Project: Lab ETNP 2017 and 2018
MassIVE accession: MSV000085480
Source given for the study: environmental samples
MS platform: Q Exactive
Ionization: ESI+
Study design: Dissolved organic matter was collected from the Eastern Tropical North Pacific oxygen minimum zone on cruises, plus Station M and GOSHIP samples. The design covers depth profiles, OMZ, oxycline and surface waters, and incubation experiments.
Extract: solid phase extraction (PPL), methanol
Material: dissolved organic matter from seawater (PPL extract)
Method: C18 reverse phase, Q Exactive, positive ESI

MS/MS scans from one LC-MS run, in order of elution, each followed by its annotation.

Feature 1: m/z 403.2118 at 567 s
403.2125 (I=100.0) "C23H31O6+ (precursor)"
107.0856 (I=30.4) "C8H11+"
119.0855 (I=30.2) "C9H11+"
93.0700 (I=30.1) "C7H9+"
325.1801 (I=29.5) "C21H25O3+ (C2H6O3 lost)"
105.0699 (I=29.5) "C8H9+"
133.1013 (I=28.9) "C10H13+"
157.1015 (I=27.9) "C12H13+"
161.0960 (I=27.3) "C11H13O+"
95.0857 (I=26.6) "C7H11+"
371.1853 (I=26.5) "C22H27O5+ (CH4O lost)"
147.0805 (I=25.5) "C10H11O+"
109.0648 (I=24.3) "C7H9O+"
81.0701 (I=24.2) "C6H9+"
311.1636 (I=24.1) "C20H23O3+ (C3H8O3 lost)"
223.1129 (I=24.1)
145.1017 (I=24.0) "C11H13+"
343.1906 (I=23.3) "C21H27O4+ (C2H4O2 lost)"
Annotation: Composition C23H31O6+; not identified further. (p = 0.99)

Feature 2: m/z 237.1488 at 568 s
177.1275 (I=100.0) "C12H17O+ (C2H4O2 lost)"
237.1483 (I=88.2) "C14H21O3+ (precursor)"
205.1225 (I=55.8) "C13H17O2+ (CH4O lost)"
173.1326 (I=50.5) "C13H17+ (CH2O2 + H2O lost)"
219.1381 (I=40.7) "C14H19O2+ (H2O lost)"
121.1012 (I=32.7) "C9H13+"
133.1012 (I=26.5) "C10H13+"
107.0855 (I=21.4) "C8H11+"
159.1170 (I=21.2) "C12H15+ (C2H6O3 lost)"
191.1431 (I=21.1) "C13H19O+ (CH2O2 lost)"
149.1326 (I=20.6) "C11H17+ (C3H4O3 lost)"
135.0805 (I=18.0) "C9H11O+"
119.0856 (I=16.5) "C9H11+"
163.1119 (I=13.9) "C11H15O+ (C3H6O2 lost)"
131.0857 (I=12.6) "C10H11+"
177.0921 (I=12.4)
93.0699 (I=12.3) "C7H9+"
145.1013 (I=11.8) "C11H13+ (C3H8O3 lost)"
Annotation: Ion C14H21O3+, likely [M+H]+ of C14H20O3; structure open. (p = 0.89)

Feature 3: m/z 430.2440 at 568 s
349.1648 (I=100.0) "C19H25O6+ (C2H11NO2 lost)"
317.1380 (I=95.8) "C18H21O5+"
285.1120 (I=59.7)
257.1173 (I=55.9)
299.1276 (I=46.5) "C18H19O4+"
133.0284 (I=45.8) "C8H5O2+"
381.1951 (I=39.0)
289.1432 (I=35.9)
271.1327 (I=34.8)
239.1073 (I=32.5)
331.1539 (I=28.4) "C19H23O5+ (C2H13NO3 lost)"
229.1228 (I=26.2) "C15H17O2+"
197.0967 (I=23.7) "C14H13O+"
231.1378 (I=23.1) "C15H19O2+"
303.1587 (I=22.9) "C18H23O4+"
211.1125 (I=22.4) "C15H15O+"
81.0701 (I=22.0) "C6H9+"
243.1378 (I=20.2)
Annotation: Ion C21H36NO8+, likely [M+NH4]+ of C21H32O8; structure open. (p = 0.97)

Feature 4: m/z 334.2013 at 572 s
317.1750 (I=100.0) "C19H25O4+ (NH3 lost)"
299.1640 (I=30.0) "C19H23O3+ (H2O + NH3 lost)"
271.1700 (I=28.4) "C18H23O2+ (CH5NO2 lost)"
133.1012 (I=18.1) "C10H13+"
302.1443 (I=16.2)
107.0856 (I=16.0) "C8H11+"
157.1012 (I=15.0) "C12H13+"
302.1795 (I=14.4)
119.0859 (I=13.7) "C9H11+"
95.0854 (I=13.7) "C7H11+"
203.1060 (I=13.1) "C13H15O2+"
109.1012 (I=13.0) "C8H13+"
253.1428 (I=12.8) "C14H21O4+ (C5H7N lost)"
316.1979 (I=12.4)
257.1538 (I=12.1) "C17H21O2+ (C2H7NO2 lost)"
175.1118 (I=12.1) "C12H15O+"
93.0699 (I=11.6) "C7H9+"
105.0700 (I=11.4) "C8H9+"
Annotation: Ion C19H28NO4+, likely [M+NH4]+ of C19H24O4; structure open. (p = 0.93)

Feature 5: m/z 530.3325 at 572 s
445.2587 (I=100.0) "C26H37O6+ (CH11NO3 lost)"
427.2482 (I=69.7) "C26H35O5+"
463.2699 (I=39.7) "C26H39O7+ (CH9NO2 lost)"
413.2328 (I=37.0) "C25H33O5+"
399.2533 (I=33.7) "C25H35O4+"
395.2216 (I=25.7)
367.2271 (I=20.9) "C24H31O3+"
403.2496 (I=15.5) "C24H35O5+"
349.2165 (I=14.0)
477.2858 (I=13.3) "C27H41O7+ (2 H2O + NH3 lost)"
385.2384 (I=12.3) "C24H33O4+"
135.0805 (I=12.3) "C9H11O+"
107.0855 (I=12.2) "C8H11+"
377.2117 (I=11.3)
409.2375 (I=11.2)
93.0700 (I=8.5) "C7H9+"
145.1012 (I=8.2) "C11H13+"
119.0856 (I=7.9) "C9H11+"
Annotation: Ion C27H48NO9+, likely [M+NH4]+ of C27H44O9; structure open. (p = 0.97)

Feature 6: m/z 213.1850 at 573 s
213.1847 (I=100.0) "C13H25O2+ (precursor)"
95.0855 (I=64.4) "C7H11+"
81.0700 (I=36.8) "C6H9+"
121.1011 (I=29.7)
135.1168 (I=22.0) "C10H15+ (C3H10O2 lost)"
107.0856 (I=21.1) "C8H11+"
177.1637 (I=20.1) "C13H21+ (2 H2O lost)"
93.0699 (I=18.9) "C7H9+"
83.0856 (I=15.9) "C6H11+"
109.1012 (I=15.5) "C8H13+"
79.0545 (I=7.8) "C6H7+"
97.1012 (I=7.6) "C7H13+"
137.1325 (I=7.0) "C10H17+ (C3H8O2 lost)"
157.1011 (I=6.9)
99.0804 (I=6.6) "C6H11O+"
185.0965 (I=6.1)
85.0649 (I=5.6) "C5H9O+"
171.1166 (I=5.1)
Annotation: Ion C13H25O2+, likely [M+H]+ of C13H24O2; structure open. (p = 0.90)

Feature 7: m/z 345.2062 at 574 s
203.1066 (I=100.0) "C13H15O2+"
345.2065 (I=83.9) "C21H29O4+ (precursor)"
313.1794 (I=41.7) "C20H25O3+ (CH4O lost)"
271.1325 (I=34.0) "C17H19O3+ (C4H10O lost)"
264.1308 (I=33.5)
285.1843 (I=31.7) "C19H25O2+ (C2H4O2 lost)"
285.1480 (I=31.6) "C18H21O3+ (C3H8O lost)"
313.1432 (I=27.3)
157.1012 (I=26.8) "C12H13+"
253.1585 (I=25.6) "C18H21O+ (C3H8O3 lost)"
225.1275 (I=24.8) "C16H17O+"
267.1746 (I=24.8) "C19H23O+ (C2H6O3 lost)"
211.1119 (I=24.4) "C15H15O+"
95.0854 (I=24.2) "C7H11+"
253.1221 (I=24.2)
295.1684 (I=23.9) "C20H23O2+ (CH6O2 lost)"
107.0855 (I=23.6) "C8H11+"
133.1012 (I=23.5) "C10H13+"
Annotation: Composition C21H29O4+; not identified further. (p = 1.00)

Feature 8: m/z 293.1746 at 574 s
149.0234 (I=100.0) "C8H5O3+"
261.1483 (I=37.5) "C16H21O3+ (CH4O lost)"
233.1536 (I=34.1) "C15H21O2+ (C2H4O2 lost)"
248.2008 (I=33.5)
293.1745 (I=28.2) "C17H25O4+ (precursor)"
215.1434 (I=24.7) "C15H19O+ (C2H6O3 lost)"
173.1326 (I=24.4) "C13H17+"
247.1693 (I=21.6) "C16H23O2+ (CH2O2 lost)"
243.1378 (I=21.0) "C16H19O2+ (CH6O2 lost)"
173.0962 (I=19.6) "C12H13O+"
145.1013 (I=18.6) "C11H13+"
201.1273 (I=18.4) "C14H17O+ (C3H8O3 lost)"
159.1169 (I=18.2) "C12H15+"
233.1173 (I=17.3) "C14H17O3+ (C3H8O lost)"
159.0806 (I=15.8) "C11H11O+"
119.0855 (I=15.5) "C9H11+"
275.1640 (I=15.2) "C17H23O3+ (H2O lost)"
131.0856 (I=14.7) "C10H11+"
Annotation: Composition C17H25O4+; not identified further. (p = 0.99)

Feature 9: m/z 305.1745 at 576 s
305.1739 (I=100.0) "C18H25O4+ (precursor)"
245.1537 (I=58.1) "C16H21O2+ (C2H4O2 lost)"
273.1484 (I=50.6) "C17H21O3+ (CH4O lost)"
213.1272 (I=48.7) "C15H17O+ (C3H8O3 lost)"
171.1168 (I=47.1) "C13H15+"
185.1324 (I=44.4) "C14H17+"
245.1171 (I=44.0) "C15H17O3+ (C3H8O lost)"
157.1011 (I=43.8) "C12H13+"
287.1637 (I=42.0) "C18H23O3+ (H2O lost)"
203.1064 (I=39.9) "C13H15O2+"
227.1430 (I=39.3) "C16H19O+ (C2H6O3 lost)"
231.1377 (I=39.0) "C15H19O2+ (C3H6O2 lost)"
185.0962 (I=38.4) "C13H13O+"
207.1013 (I=36.5) "C12H15O3+ (C6H10O lost)"
119.0856 (I=30.3) "C9H11+"
255.1381 (I=29.0) "C17H19O2+ (CH6O2 lost)"
199.1114 (I=28.6) "C14H15O+"
143.0856 (I=28.1) "C11H11+"
Annotation: Composition C18H25O4+; not identified further. (p = 0.99)

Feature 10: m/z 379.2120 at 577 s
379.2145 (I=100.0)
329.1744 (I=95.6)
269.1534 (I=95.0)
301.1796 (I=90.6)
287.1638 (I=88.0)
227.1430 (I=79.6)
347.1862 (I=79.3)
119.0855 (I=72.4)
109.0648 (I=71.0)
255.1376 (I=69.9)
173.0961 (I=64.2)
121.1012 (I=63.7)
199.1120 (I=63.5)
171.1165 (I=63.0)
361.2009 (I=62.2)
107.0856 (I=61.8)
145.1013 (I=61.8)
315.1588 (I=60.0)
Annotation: Not annotated.

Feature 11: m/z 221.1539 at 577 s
221.1536 (I=100.0) "C14H21O2+ (precursor)"
161.1326 (I=33.3) "C12H17+ (C2H4O2 lost)"
133.1012 (I=18.3) "C10H13+ (C4H8O2 lost)"
119.0856 (I=14.1) "C9H11+"
161.0962 (I=12.3) "C11H13O+ (C3H8O lost)"
175.1481 (I=9.7) "C13H19+ (CH2O2 lost)"
151.0754 (I=7.9) "C9H11O2+ (C5H10 lost)"
147.1169 (I=7.8) "C11H15+ (C3H6O2 lost)"
105.0698 (I=7.2) "C8H9+"
189.0910 (I=6.2)
147.0804 (I=5.7) "C10H11O+ (C4H10O lost)"
193.1589 (I=4.6) "C13H21O+ (CO lost)"
203.1431 (I=4.5) "C14H19O+ (H2O lost)"
95.0855 (I=4.5) "C7H11+"
179.1430 (I=4.4) "C12H19O+ (C2H2O lost)"
121.1011 (I=4.2) "C9H13+"
193.0646 (I=4.1)
185.1327 (I=3.7) "C14H17+ (2 H2O lost)"
Annotation: Composition C14H21O2+; not identified further. (p = 1.00)

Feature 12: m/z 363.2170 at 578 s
331.1903 (I=100.0) "C20H27O4+ (CH4O lost)"
363.2162 (I=91.2) "C21H31O5+ (precursor)"
285.1845 (I=86.7) "C19H25O2+ (C2H6O3 lost)"
313.1796 (I=74.6) "C20H25O3+ (CH6O2 lost)"
345.2061 (I=70.3) "C21H29O4+ (H2O lost)"
271.1687 (I=66.6) "C18H23O2+ (C3H8O3 lost)"
107.0855 (I=61.0) "C8H11+"
271.1328 (I=59.7)
183.1165 (I=59.5) "C14H15+"
257.1537 (I=57.4) "C17H21O2+"
243.1378 (I=56.7) "C16H19O2+"
119.0855 (I=56.5) "C9H11+"
303.1585 (I=56.3) "C18H23O4+ (C3H8O lost)"
285.1483 (I=55.4) "C18H21O3+ (C3H10O2 lost)"
211.1119 (I=55.1)
303.1953 (I=53.2) "C19H27O3+ (C2H4O2 lost)"
159.1168 (I=51.6) "C12H15+"
171.1166 (I=50.6) "C13H15+"
Annotation: Composition C21H31O5+; not identified further. (p = 1.00)

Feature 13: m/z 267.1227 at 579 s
235.0964 (I=100.0) "C13H15O4+ (CH4O lost)"
235.1324 (I=99.0)
147.1169 (I=80.4) "C11H15+"
207.1011 (I=74.3) "C12H15O3+ (C2H4O2 lost)"
175.1118 (I=72.9) "C12H15O+ (C2H4O4 lost)"
119.0855 (I=66.0) "C9H11+"
189.1274 (I=63.5) "C13H17O+ (CH2O4 lost)"
133.1011 (I=62.9) "C10H13+"
207.1385 (I=62.8)
193.1223 (I=54.0) "C12H17O2+ (C2H2O3 lost)"
107.0855 (I=52.7) "C8H11+"
175.0755 (I=48.0) "C11H11O2+ (C3H8O3 lost)"
165.0909 (I=47.3) "C10H13O2+"
95.0855 (I=41.4) "C7H11+"
161.1325 (I=40.6) "C12H17+"
121.1011 (I=40.4) "C9H13+"
161.0961 (I=39.5) "C11H13O+"
249.1470 (I=39.0)
Annotation: Composition C14H19O5+; not identified further. (p = 0.99)

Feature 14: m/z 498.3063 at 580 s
445.2586 (I=100.0) "C26H37O6+ (2 H2O + NH3 lost)"
463.2704 (I=68.6) "C26H39O7+ (H2O + NH3 lost)"
427.2481 (I=60.7) "C26H35O5+ (H9NO3 lost)"
413.2336 (I=40.2) "C25H33O5+ (CH11NO3 lost)"
395.2219 (I=24.4) "C25H31O4+"
399.2550 (I=22.6)
481.2833 (I=19.9)
367.2270 (I=17.9) "C24H31O3+"
385.2391 (I=15.1)
135.0805 (I=14.1) "C9H11O+"
107.0855 (I=13.9) "C8H11+"
403.2521 (I=13.5)
377.2112 (I=12.6)
349.2156 (I=12.6) "C24H29O2+"
431.2495 (I=12.5)
119.0856 (I=12.3) "C9H11+"
93.0700 (I=11.4) "C7H9+"
95.0856 (I=11.3) "C7H11+"
Annotation: Ion C26H44NO8+, likely [M+NH4]+ of C26H40O8; structure open. (p = 0.99)

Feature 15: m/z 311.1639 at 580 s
237.1276 (I=100.0) "C17H17O+ (C3H6O2 lost)"
311.1635 (I=34.7) "C20H23O3+ (precursor)"
279.1358 (I=31.6)
121.1012 (I=17.9) "C9H13+"
159.1168 (I=15.3) "C12H15+"
173.1327 (I=15.0) "C13H17+"
107.0856 (I=14.7) "C8H11+"
95.0856 (I=14.2) "C7H11+"
219.1374 (I=13.7) "C14H19O2+ (C6H4O lost)"
201.1272 (I=13.1) "C14H17O+"
233.1533 (I=12.7)
119.0857 (I=12.6) "C9H11+"
93.0700 (I=12.2) "C7H9+"
81.0701 (I=11.7) "C6H9+"
145.1012 (I=11.2) "C11H13+"
133.1011 (I=11.0) "C10H13+"
175.1478 (I=10.8) "C13H19+"
229.1224 (I=10.6) "C15H17O2+ (C5H6O lost)"
Annotation: Composition C20H23O3+; not identified further. (p = 0.99)

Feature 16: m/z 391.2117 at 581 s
391.2114 (I=100.0) "C22H31O6+ (precursor)"
149.0235 (I=77.6) "C8H5O3+"
359.1848 (I=64.1) "C21H27O5+ (CH4O lost)"
299.1635 (I=59.7) "C19H23O3+ (C3H8O3 lost)"
157.1014 (I=59.5) "C12H13+"
133.1012 (I=59.0) "C10H13+"
119.0856 (I=56.0) "C9H11+"
281.1534 (I=52.9) "C19H21O2+"
313.1799 (I=51.5) "C20H25O3+ (C2H6O3 lost)"
145.1013 (I=50.0) "C11H13+"
359.2227 (I=49.0)
239.1432 (I=48.6) "C17H19O+"
105.0699 (I=48.3) "C8H9+"
171.1171 (I=48.3) "C13H15+"
341.1752 (I=45.9) "C21H25O4+ (CH6O2 lost)"
121.1012 (I=45.9) "C9H13+"
253.1587 (I=45.8) "C18H21O+"
161.0961 (I=44.2) "C11H13O+"
Annotation: Composition C22H31O6+; not identified further. (p = 1.00)

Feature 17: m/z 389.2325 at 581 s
119.0856 (I=100.0) "C9H11+"
389.2335 (I=96.3) "C23H33O5+ (precursor)"
145.1012 (I=85.8) "C11H13+"
133.1013 (I=84.8) "C10H13+"
105.0699 (I=82.7) "C8H9+"
171.1169 (I=82.0) "C13H15+"
93.0700 (I=81.1) "C7H9+"
157.1015 (I=80.9) "C12H13+"
187.1118 (I=79.0) "C13H15O+"
237.1281 (I=76.7)
161.0962 (I=74.3) "C11H13O+"
159.1171 (I=73.5) "C12H15+"
95.0855 (I=72.8) "C7H11+"
131.0856 (I=72.5) "C10H11+"
81.0701 (I=71.9) "C6H9+"
297.1482 (I=71.9)
311.1638 (I=70.0) "C20H23O3+ (C3H10O2 lost)"
107.0855 (I=69.0) "C8H11+"
Annotation: Composition C23H33O5+; not identified further. (p = 1.00)

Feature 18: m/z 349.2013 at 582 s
107.0855 (I=100.0) "C8H11+"
349.2008 (I=93.2) "C20H29O5+ (precursor)"
317.1743 (I=87.6) "C19H25O4+ (CH4O lost)"
257.1534 (I=68.0) "C17H21O2+ (C3H8O3 lost)"
299.1640 (I=64.7) "C19H23O3+ (CH6O2 lost)"
271.1689 (I=62.3) "C18H23O2+ (C2H6O3 lost)"
119.0855 (I=57.5) "C9H11+"
133.1011 (I=55.5) "C10H13+"
145.1011 (I=49.7) "C11H13+"
125.0961 (I=48.1) "C8H13O+"
197.1323 (I=47.5) "C15H17+"
95.0855 (I=47.5) "C7H11+"
159.1169 (I=47.0) "C12H15+"
171.1168 (I=46.9) "C13H15+"
229.1228 (I=46.9) "C15H17O2+"
239.1436 (I=45.3) "C17H19O+"
161.0960 (I=44.6) "C11H13O+"
243.1382 (I=44.1) "C16H19O2+"
Annotation: Composition C20H29O5+; not identified further. (p = 1.00)

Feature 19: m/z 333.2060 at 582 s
333.2060 (I=100.0) "C20H29O4+ (precursor)"
315.1951 (I=69.4) "C20H27O3+ (H2O lost)"
301.1795 (I=68.4) "C19H25O3+ (CH4O lost)"
301.1432 (I=60.1)
213.1273 (I=58.3) "C15H17O+"
241.1226 (I=53.7)
171.1169 (I=53.3) "C13H15+"
145.1012 (I=50.6) "C11H13+"
255.1743 (I=49.9) "C18H23O+ (C2H6O3 lost)"
199.1116 (I=49.6) "C14H15O+"
93.0700 (I=49.0) "C7H9+"
283.1689 (I=48.2) "C19H23O2+ (CH6O2 lost)"
107.0856 (I=46.4) "C8H11+"
157.1012 (I=46.1) "C12H13+"
273.1487 (I=46.1) "C17H21O3+ (C3H8O lost)"
159.1169 (I=44.8) "C12H15+"
119.0855 (I=43.6) "C9H11+"
185.1325 (I=43.6) "C14H17+"
Annotation: Composition C20H29O4+; not identified further. (p = 0.99)

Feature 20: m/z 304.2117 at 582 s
241.1435 (I=100.0) "C13H21O4+ (C2H9NO lost)"
223.1329 (I=29.6) "C13H19O3+ (C2H11NO2 lost)"
255.1591 (I=29.1) "C14H23O4+ (CH7NO lost)"
167.1431 (I=29.0) "C11H19O+"
195.1380 (I=18.6) "C12H19O2+"
111.0441 (I=15.9) "C6H7O2+"
205.1225 (I=14.9) "C13H17O2+ (C2H13NO3 lost)"
177.1275 (I=8.7) "C12H17O+"
81.0701 (I=7.1) "C6H9+"
159.1169 (I=6.7) "C12H15+"
269.1534 (I=5.8)
149.1326 (I=5.7) "C11H17+"
123.1168 (I=5.5) "C9H15+"
187.1117 (I=5.1) "C13H15O+"
145.1013 (I=4.8) "C11H13+"
107.0855 (I=4.1) "C8H11+"
95.0856 (I=3.8)
135.1169 (I=3.4)
Annotation: Ion C15H30NO5+, likely [M+NH4]+ of C15H26O5; structure open. (p = 0.98)

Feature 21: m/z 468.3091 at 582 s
184.0734 (I=100.0) "C5H15NO4P+"
104.1070 (I=79.5) "C5H14NO+"
468.3049 (I=19.8) "C22H47NO7P+ (precursor)"
419.2071 (I=19.5)
341.1744 (I=17.0)
86.0965 (I=16.0) "C5H12N+"
401.1923 (I=14.8)
105.0700 (I=14.3) "C8H9+"
109.0647 (I=14.2) "C7H9O+"
373.2010 (I=14.1)
119.0854 (I=13.5) "C9H11+"
107.0855 (I=12.7) "C8H11+"
359.1851 (I=12.6)
433.2189 (I=12.5)
93.0700 (I=12.5) "C7H9+"
81.0700 (I=12.5) "C6H9+"
145.1011 (I=12.3) "C11H13+"
95.0856 (I=12.3) "C7H11+"
Annotation: [M+H]+ of LPC 14:0, C22H46NO7P (rule-based lipid annotation).

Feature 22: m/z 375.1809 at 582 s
375.1801 (I=100.0) "C21H27O6+ (precursor)"
315.1588 (I=46.7) "C19H23O4+ (C2H4O2 lost)"
227.1433 (I=27.6) "C16H19O+"
255.1382 (I=26.0) "C17H19O2+"
167.0705 (I=25.7) "C9H11O3+"
343.1913 (I=24.8)
343.1537 (I=24.3) "C20H23O5+ (CH4O lost)"
93.0699 (I=23.5) "C7H9+"
237.1287 (I=23.1)
209.0800 (I=23.1) "C11H13O4+"
357.2073 (I=22.6)
145.1012 (I=22.5) "C11H13+"
107.0855 (I=22.4) "C8H11+"
119.0856 (I=22.1) "C9H11+"
105.0700 (I=22.0) "C8H9+"
209.1331 (I=21.5) "C16H17+"
127.0751 (I=21.5) "C7H11O2+"
159.1167 (I=21.5) "C12H15+"
Annotation: Composition C21H27O6+; not identified further. (p = 0.99)

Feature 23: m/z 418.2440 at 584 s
401.2173 (I=100.0) "C20H33O8+ (NH3 lost)"
201.1121 (I=68.2) "C10H17O4+"
111.0441 (I=28.8) "C6H7O2+"
129.0546 (I=17.9) "C6H9O3+"
101.0597 (I=9.8) "C5H9O2+"
273.1696 (I=8.2) "C14H25O5+"
183.1017 (I=7.8) "C10H15O3+"
147.0652 (I=6.8) "C6H11O4+"
255.1591 (I=6.1) "C14H23O4+"
83.0493 (I=4.8) "C5H7O+"
165.0911 (I=2.6)
137.0961 (I=2.2)
109.1013 (I=1.7)
309.1703 (I=1.4)
95.0857 (I=1.3)
107.0854 (I=1.2)
121.0647 (I=1.2)
119.0857 (I=1.1)
Annotation: Composition C20H36NO8+; not identified further. Class: Carboxylic acids and derivatives. (p = 1.00)

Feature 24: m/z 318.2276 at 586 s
223.1694 (I=100.0) "C14H23O2+ (C2H9NO3 lost)"
173.1325 (I=95.5) "C13H17+"
191.1430 (I=62.9) "C13H19O+"
237.1485 (I=34.5) "C14H21O3+ (C2H11NO2 lost)"
269.1746 (I=34.1) "C15H25O4+ (CH7NO lost)"
95.0855 (I=24.1) "C7H11+"
175.1482 (I=21.1) "C13H19+"
193.1587 (I=20.2) "C13H21O+"
111.0441 (I=18.6) "C6H7O2+"
81.0700 (I=15.6) "C6H9+"
219.1382 (I=15.4) "C14H19O2+ (C2H13NO3 lost)"
131.0855 (I=13.5) "C10H11+"
153.0911 (I=13.4) "C9H13O2+"
107.0855 (I=13.0) "C8H11+"
149.1325 (I=11.9) "C11H17+"
109.1012 (I=8.7) "C8H13+"
201.1273 (I=8.5) "C14H17O+"
147.1169 (I=8.1) "C11H15+"
Annotation: Ion C16H32NO5+, likely [M+NH4]+ of C16H28O5; structure open. (p = 0.98)

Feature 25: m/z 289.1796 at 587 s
289.1793 (I=100.0) "C18H25O3+ (precursor)"
271.1689 (I=28.9) "C18H23O2+ (H2O lost)"
229.1225 (I=26.0) "C15H17O2+ (C3H8O lost)"
229.1582 (I=22.1) "C16H21O+ (C2H4O2 lost)"
257.1169 (I=18.5)
171.1169 (I=18.0) "C13H15+"
211.1481 (I=13.4) "C16H19+ (C2H6O3 lost)"
133.1012 (I=12.7) "C10H13+"
215.1069 (I=12.6) "C14H15O2+ (C4H10O lost)"
185.1326 (I=11.3) "C14H17+"
187.1479 (I=11.2) "C14H19+"
159.1168 (I=11.0) "C12H15+"
211.1120 (I=11.0) "C15H15O+ (C3H10O2 lost)"
145.1012 (I=10.9) "C11H13+"
119.0855 (I=10.7) "C9H11+"
173.0961 (I=10.7) "C12H13O+"
169.1011 (I=10.4) "C13H13+"
243.1746 (I=10.3) "C17H23O+ (CH2O2 lost)"
Annotation: Composition C18H25O3+; not identified further. (p = 0.98)

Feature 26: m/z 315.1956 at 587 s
315.1954 (I=100.0) "C20H27O3+ (precursor)"
255.1744 (I=78.6) "C18H23O+ (C2H4O2 lost)"
297.1844 (I=36.3) "C20H25O2+ (H2O lost)"
283.1687 (I=31.3) "C19H23O2+ (CH4O lost)"
255.1382 (I=29.3) "C17H19O2+ (C3H8O lost)"
195.1171 (I=28.5) "C15H15+"
121.1011 (I=26.4) "C9H13+"
81.0700 (I=26.4) "C6H9+"
145.1013 (I=25.5) "C11H13+"
241.1220 (I=25.1) "C16H17O2+ (C4H10O lost)"
209.1327 (I=24.7) "C16H17+"
95.0856 (I=24.6) "C7H11+"
159.1169 (I=24.5) "C12H15+"
283.1324 (I=23.4)
107.0855 (I=23.2) "C8H11+"
119.0855 (I=21.5) "C9H11+"
233.1534 (I=21.3) "C15H21O2+ (C5H6O lost)"
213.1276 (I=21.1) "C15H17O+"
Annotation: Composition C20H27O3+; not identified further. (p = 1.00)

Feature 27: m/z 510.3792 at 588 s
510.3788 (I=100.0) "C29H52NO6+ (precursor)"
492.3683 (I=30.4) "C29H50NO5+ (H2O lost)"
111.0804 (I=11.9) "C7H11O+"
196.1331 (I=9.7) "C11H18NO2+"
474.3579 (I=5.6) "C29H48NO4+ (2 H2O lost)"
107.0855 (I=2.1) "C8H11+"
109.1012 (I=2.1) "C8H13+"
93.0699 (I=2.0) "C7H9+"
95.0856 (I=1.9) "C7H11+"
166.1226 (I=1.9) "C10H16NO+"
105.0699 (I=1.8) "C8H9+"
119.0853 (I=1.8) "C9H11+"
81.0699 (I=1.8) "C6H9+"
133.1012 (I=1.7) "C10H13+"
159.1168 (I=1.7) "C12H15+"
109.0649 (I=1.6) "C7H9O+"
456.3476 (I=1.5) "C29H46NO3+ (3 H2O lost)"
95.0492 (I=1.4) "C6H7O+"
Annotation: Ion C29H52NO6+, likely [M+H]+ of C29H51NO6; structure open. (p = 0.71)

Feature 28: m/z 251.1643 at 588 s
219.1382 (I=100.0) "C14H19O2+ (CH4O lost)"
191.1431 (I=67.8) "C13H19O+ (C2H4O2 lost)"
251.1645 (I=26.3) "C15H23O3+ (precursor)"
173.1326 (I=25.9) "C13H17+ (C2H6O3 lost)"
107.0855 (I=21.0) "C8H11+"
121.1012 (I=20.7) "C9H13+"
133.1012 (I=19.0) "C10H13+"
135.1168 (I=17.9) "C10H15+"
149.0962 (I=16.0) "C10H13O+"
95.0856 (I=15.8) "C7H11+"
163.1482 (I=15.6)
123.0805 (I=14.8) "C8H11O+"
93.0699 (I=14.8) "C7H9+"
145.1012 (I=14.0) "C11H13+"
191.1067 (I=12.9) "C12H15O2+ (C3H8O lost)"
159.1171 (I=12.4) "C12H15+ (C3H8O3 lost)"
81.0700 (I=11.9) "C6H9+"
135.0805 (I=10.7) "C9H11O+"
Annotation: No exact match. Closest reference: Methyl jasmonate, CCC=CCC1C(=O)CCC1CC(=O)OC ([M+H]+ 225.1485), shifted by +26.0157 (+C2H2). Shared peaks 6, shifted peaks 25. That gives C15H22O3 ([M+H]+). Most simply C2H2 more (two carbons and a double bond), position undetermined. The scaffold is a hypothesis.

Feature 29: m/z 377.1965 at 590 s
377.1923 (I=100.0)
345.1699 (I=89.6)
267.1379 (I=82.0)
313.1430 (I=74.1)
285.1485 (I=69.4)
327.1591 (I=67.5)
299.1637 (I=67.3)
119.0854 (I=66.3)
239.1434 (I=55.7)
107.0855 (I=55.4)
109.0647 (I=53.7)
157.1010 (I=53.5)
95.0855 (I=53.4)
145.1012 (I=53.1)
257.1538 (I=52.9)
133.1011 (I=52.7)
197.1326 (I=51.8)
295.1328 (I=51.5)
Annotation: Unassigned.
